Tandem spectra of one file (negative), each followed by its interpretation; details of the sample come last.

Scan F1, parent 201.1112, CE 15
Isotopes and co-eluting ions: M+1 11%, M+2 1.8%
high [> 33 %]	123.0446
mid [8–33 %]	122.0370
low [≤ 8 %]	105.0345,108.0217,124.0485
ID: Composition C10H17O4-; not identified further. Retention 2.8 min.
Assigned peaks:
- 123.0446 = C7H7O2- (loss of C3H10O2)

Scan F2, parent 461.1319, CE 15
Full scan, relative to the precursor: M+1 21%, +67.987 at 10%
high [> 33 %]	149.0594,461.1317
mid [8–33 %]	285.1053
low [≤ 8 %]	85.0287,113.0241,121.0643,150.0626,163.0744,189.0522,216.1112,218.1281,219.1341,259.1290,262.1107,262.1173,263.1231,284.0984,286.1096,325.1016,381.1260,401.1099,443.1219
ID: Level 4: C19H16F3N8O3-. Retention 5.7 min.
Assigned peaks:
- 85.0287 = C4H5O2-
- 113.0241 = C5H5O3-
- 262.1173 = C14H14F2N3-
- 461.1317 = C19H16F3N8O3- precursor

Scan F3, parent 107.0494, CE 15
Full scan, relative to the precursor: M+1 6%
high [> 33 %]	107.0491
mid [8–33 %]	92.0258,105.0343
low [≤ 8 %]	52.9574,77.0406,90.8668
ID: Composition C7H7O-; not identified further. Retention 2.9 min.
Assigned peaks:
- 77.0406 = C6H5- (loss of CH2O)
- 107.0491 = C7H7O- precursor

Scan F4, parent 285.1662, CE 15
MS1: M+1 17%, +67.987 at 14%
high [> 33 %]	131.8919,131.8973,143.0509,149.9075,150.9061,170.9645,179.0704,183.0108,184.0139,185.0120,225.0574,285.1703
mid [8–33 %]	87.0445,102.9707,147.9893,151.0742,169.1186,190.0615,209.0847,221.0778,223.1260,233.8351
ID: No annotation. Retention 4.8 min.

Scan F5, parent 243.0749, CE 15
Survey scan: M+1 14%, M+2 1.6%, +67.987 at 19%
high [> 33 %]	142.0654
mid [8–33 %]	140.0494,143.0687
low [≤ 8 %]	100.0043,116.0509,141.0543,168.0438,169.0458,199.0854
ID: Likely formula C13H12N2O3 ([M-H]-, ion C13H11N2O3-). Retention 3.8 min.
Ranked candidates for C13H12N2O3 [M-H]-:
- Indolyl-3-acryloylglycine, O=C(O)CNC(=O)C=Cc1c[nH]c2ccccc12 (0.30)
- 2-[3-(1H-indol-2-yl)prop-2-enoylamino]acetic acid, O=C(O)CNC(=O)C=Cc1cc2ccccc2[nH]1 (0.28)
- something else (0.42)
Assigned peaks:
- 140.0494 = C10H6N-
- 142.0654 = C10H8N-

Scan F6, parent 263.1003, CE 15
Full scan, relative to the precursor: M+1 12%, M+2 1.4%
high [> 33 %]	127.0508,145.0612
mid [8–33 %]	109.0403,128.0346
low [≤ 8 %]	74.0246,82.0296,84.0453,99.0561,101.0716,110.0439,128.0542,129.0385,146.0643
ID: Likely formula C11H18N2O4 ([M+Na-2H]-, ion C11H16N2NaO4-). Class: Carboxylic acids and derivatives. Another ion of the same compound would help confirm this. Retention 2.4 min.
Assigned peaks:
- 84.0453 = C4H6NO-
- 109.0403 = C5H5N2O-
- 127.0508 = C5H7N2O2-
- 128.0346 = C5H6NO3-
- 145.0612 = C5H9N2O3-

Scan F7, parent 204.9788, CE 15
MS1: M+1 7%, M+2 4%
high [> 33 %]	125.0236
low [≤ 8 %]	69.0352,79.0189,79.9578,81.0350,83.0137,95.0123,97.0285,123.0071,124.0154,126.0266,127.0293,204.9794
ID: Likely formula C6H6O6S ([M-H]-, ion C6H5O6S-). Class: Organic sulfuric acids and derivatives. Retention 2.1 min.
Ranked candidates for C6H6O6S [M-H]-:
- Pyrogallol-2-O-sulfate, O=S(=O)(O)Oc1c(O)cccc1O (0.06)
- 4-hydroxycatechol sulfate, O=S(=O)(O)Oc1cc(O)ccc1O (0.06)
- Pyrogallol-1-O-sulphate, O=S(=O)(O)Oc1cccc(O)c1O (0.04)
- (3,4-dihydroxyphenyl) hydrogen sulfate, O=S(=O)(O)Oc1ccc(O)c(O)c1 (in silico) (0.04)
- something else (0.80)
Assigned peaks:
- 125.0236 = C6H5O3- (loss of SO3)
- 204.9794 = C6H5O6S- precursor

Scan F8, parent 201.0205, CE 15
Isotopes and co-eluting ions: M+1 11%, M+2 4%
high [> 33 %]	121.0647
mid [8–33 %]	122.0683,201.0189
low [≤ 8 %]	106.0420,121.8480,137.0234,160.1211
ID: Likely formula C8H10O4S ([M-H]-, ion C8H9O4S-). Class: Organic sulfuric acids and derivatives. Retention 4.8 min.
Ranked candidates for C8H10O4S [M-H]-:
- 3-ethylphenyl sulfate, CCc1cccc(OS(=O)(=O)O)c1 (0.15)
- 4-ethylphenyl hydrogen sulfate, CCc1ccc(OS(=O)(=O)O)cc1 (0.10)
- something else (0.75)
Assigned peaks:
- 121.0647 = C8H9O- (loss of SO3)

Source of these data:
Acquired on: Waters SYNAPT G2-S
